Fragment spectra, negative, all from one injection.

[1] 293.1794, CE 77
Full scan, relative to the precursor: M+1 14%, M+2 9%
96.960 / 999 HO4S-; 293.179 / 848 C14H29O4S- (precursor); 221.155 / 395 C14H21O2- loss of H8O2S; 79.957 / 311; 236.106 / 244; 220.147 / 243; 95.953 / 62; 81.953 / 46; 192.115 / 35
Annotation?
[M-H]-, C14H30O4S, C(CCCCCCCCCCCC)COS(=O)(=O)O, Myristyl sulfate [level 2] Chain isomers are possible. (Organic sulfuric acids and derivatives). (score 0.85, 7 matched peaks). RT = 0.8 min

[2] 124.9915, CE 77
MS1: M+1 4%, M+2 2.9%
96.960 / 999 HO4S- loss of C2H4; 124.992 / 664 C2H5O4S- (precursor); 79.958 / 311; 52.030 / 33
Best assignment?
C2H5O4S-; most likely C2H6O4S as [M-H]-. No structure assigned. RT = 2.2 min.
Structure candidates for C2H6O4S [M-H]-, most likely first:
- Isethionic acid, O=S(=O)(O)CCO 0.48
- Ethyl sulfate, CCOS(=O)(=O)O 0.25
- other 0.27

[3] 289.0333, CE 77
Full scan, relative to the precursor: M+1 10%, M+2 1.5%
96.970 / 999 H2O4P-; 78.959 / 824 O3P-; 199.003 / 104; 99.880 / 68; 233.873 / 56
Identity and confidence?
C7H14O10P-; most likely C7H15O10P as [M-H]-. No structure assigned. Class: Organooxygen compounds. RT = 13.0 min.
Structure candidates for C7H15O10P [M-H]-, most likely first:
- O=CC(O)C(O)C(O)C(O)C(O)COP(=O)(O)O 0.11
- O=P(O)(O)OCC1OC(O)(CO)C(O)C(O)C1O 0.06
- other 0.83

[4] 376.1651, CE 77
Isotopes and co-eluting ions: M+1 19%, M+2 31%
340.188 / 999 C16H26N3O5- loss of HCl; 116.072 / 608 C5H10NO2-; 164.980 / 521; 198.921 / 503; 189.817 / 497; 102.019 / 486 C3H4NO3-; 115.122 / 457
What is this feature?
C16H27ClN3O5-; most likely C16H27N3O5 as [M+Cl]-. No structure assigned. Another ion of the same compound would help confirm this. RT = 2.2 min

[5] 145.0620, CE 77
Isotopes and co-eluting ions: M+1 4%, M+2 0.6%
127.052 / 999 C5H7N2O2- loss of H2O; 145.062 / 917 C5H9N2O3- (precursor); 41.999 / 506 CNO-; 109.041 / 385 C5H5N2O- loss of 2 H2O; 128.036 / 336 C5H6NO3- loss of NH3; 74.025 / 175 C2H4NO2- loss of C3H5NO; 84.046 / 157 C4H6NO- loss of CH3NO2; 101.072 / 130 C4H9N2O- loss of CO2; 58.030 / 120 C2H4NO- loss of C3H5NO2; 86.025 / 56 C3H4NO2- loss of C2H5NO; 82.030 / 30
Annotation?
Ion formula C5H9N2O3-; adduct and structure open. Class: Carboxylic acids and derivatives. RT = 9.9 min

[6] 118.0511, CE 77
74.025 / 999 C2H4NO2- loss of C2H4O; 118.051 / 191 C4H8NO3- (precursor)
Identity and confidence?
C4H8NO3-; most likely C4H9NO3 as [M-H]-. No structure assigned. RT = 9.1 min.
Structure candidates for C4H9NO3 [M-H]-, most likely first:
- threonine, CC(O)C(N)C(=O)O 0.36
- O-methylserine, COCC(N)C(=O)O 0.07
- 2-hydroxy-N-(1-hydroxyethyl)acetamide, CC(O)NC(=O)CO 0.03
- other 0.54

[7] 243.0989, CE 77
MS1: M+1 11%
114.056 / 999 C5H8NO2-; 199.109 / 835 C9H15N2O3- loss of CO2; 198.005 / 545; 228.843 / 488; 155.120 / 487; 113.073 / 486 C5H9N2O-
Which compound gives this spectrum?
C10H15N2O5-; most likely C10H16N2O5 as [M-H]-. No structure assigned. Class: Carboxylic acids and derivatives. RT = 12.2 min.
Structure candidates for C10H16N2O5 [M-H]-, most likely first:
- Prolylglutamic acid, O=C(O)CCC(NC(=O)C1CCCN1)C(=O)O 0.40
- other 0.60

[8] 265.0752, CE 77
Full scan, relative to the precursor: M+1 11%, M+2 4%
59.014 / 999 C2H3O2-; 96.961 / 317 HO4S-; 104.869 / 258; 61.023 / 245
What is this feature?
Ion formula C10H17O6S-; adduct and structure open. RT = 17.0 min

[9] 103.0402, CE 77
103.041 / 999 C4H7O3- (precursor); 57.035 / 913 C3H5O- loss of CH2O2; 55.017 / 189; 75.083 / 164
Identity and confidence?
Ion formula C4H7O3-; adduct and structure open. RT = 4.9 min

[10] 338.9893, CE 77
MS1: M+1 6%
78.959 / 999 O3P-; 96.970 / 752 H2O4P-; 158.926 / 117; 322.354 / 107; 96.977 / 106; 63.082 / 88
Annotation?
C6H13O12P2-; most likely C6H14O12P2 as [M-H]-. No structure assigned. Class: Organooxygen compounds. RT = 16.3 min.
Structure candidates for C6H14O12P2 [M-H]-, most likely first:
- Fosfructose, O=P(O)(O)OCC1OC(O)(COP(=O)(O)O)C(O)C1O 0.30
- 1,6-di-O-phosphono-fructose, O=C(COP(=O)(O)O)C(O)C(O)C(O)COP(=O)(O)O 0.14
- Fructose 2,6-bisphosphate, O=P(O)(O)OCC1OC(CO)(OP(=O)(O)O)C(O)C1O 0.13
- other 0.43

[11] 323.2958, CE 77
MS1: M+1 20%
323.296 / 999 C21H39O2- (precursor); 279.269 / 39 C19H35O- loss of C2H4O; 98.956 / 14; 57.034 / 8 C3H5O-; 197.078 / 6
Which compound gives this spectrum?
C21H39O2-; most likely C21H40O2 as [M-H]-. No structure assigned. RT = 0.7 min

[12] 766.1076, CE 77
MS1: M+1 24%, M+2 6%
408.012 / 999; 158.926 / 835; 134.048 / 621 C5H4N5- deprotonated adenine; 419.044 / 542; 686.140 / 506; 339.077 / 489; 272.956 / 438; 426.022 / 376; 328.047 / 145; 96.970 / 142; 270.979 / 102; 437.053 / 98; 766.108 / 95 C21H35N7O16P3S- (precursor); 401.031 / 93
Identity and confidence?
Level 2: Coenzyme a | C21H36N7O16P3S | [M-H]- | CC(C)(COP(=O)(O)OP(=O)(O)OCC1OC(n2cnc3c(N)ncnc32)C(O)C1OP(=O)(O)O)C(O)C(O)=NCCC(O)=NCCS. Class: Nucleosides, nucleotides, and analogues / Purine nucleotides. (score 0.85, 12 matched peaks). RT = 12.4 min

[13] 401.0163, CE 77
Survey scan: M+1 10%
78.959 / 999 O3P- metaphosphate; 158.926 / 259; 383.003 / 73; 256.965 / 54; 96.970 / 47 H2O4P- dihydrogen phosphate; 69.993 / 43; 142.818 / 42
What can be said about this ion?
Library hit: TDP; C10H16N2O11P2; [M-H]-; Cc1cn(C2CC(O)C(COP(=O)(O)OP(=O)(O)O)O2)c(=O)[nH]c1=O. Belongs to Pyrimidine nucleotides. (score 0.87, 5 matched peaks). RT = 12.1 min

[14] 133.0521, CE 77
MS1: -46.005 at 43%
65.015 / 999 C3HN2- loss of C3H4N2; 106.041 / 457 C5H4N3- loss of HCN; 133.052 / 314 C6H5N4- (precursor); 41.015 / 240; 91.030 / 176; 81.046 / 84; 92.026 / 83 C4H2N3- loss of C2H3N; 40.019 / 73; 67.030 / 58 C3H3N2- loss of C3H2N2; 50.004 / 55 C3N- loss of C3H5N3; 66.010 / 42; 41.999 / 37; 82.041 / 36; 64.019 / 32 C4H2N- loss of C2H3N3; 79.030 / 30 C4H3N2- loss of C2H2N2
Best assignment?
Level 3: related to the [M-H]- ion of Purine, c1ncc2[nH]cnc2n1, with +CH2 (+14.0157 Da). 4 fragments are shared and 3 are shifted. So [M-H]- of C6H6N4. Reads as one more CH2 (methylated form or homolog). The scaffold is a hypothesis. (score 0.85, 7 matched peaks). RT = 1.5 min

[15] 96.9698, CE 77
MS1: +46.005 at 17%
78.959 / 999 CClO2- loss of H2O; 96.970 / 345 CH2ClO3- (precursor); 76.970 / 108; 88.053 / 101
Identity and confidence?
Ion formula CH2ClO3-; adduct and structure open. RT = 17.5 min.
Structure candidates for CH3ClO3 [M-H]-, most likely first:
- chloromethanetriol, OC(O)(O)Cl 0.28
- other 0.72

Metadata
Species: Escherichia coli
Mass spectrometer: Thermo Orbitrap Exploris 240
Preparation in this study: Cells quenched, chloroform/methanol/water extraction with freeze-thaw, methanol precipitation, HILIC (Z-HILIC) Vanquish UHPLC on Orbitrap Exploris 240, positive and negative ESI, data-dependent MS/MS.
Sample: time: 4 h; material: bacterial cell pellet; dose: 4x MIC; strain: clinical isolate
Data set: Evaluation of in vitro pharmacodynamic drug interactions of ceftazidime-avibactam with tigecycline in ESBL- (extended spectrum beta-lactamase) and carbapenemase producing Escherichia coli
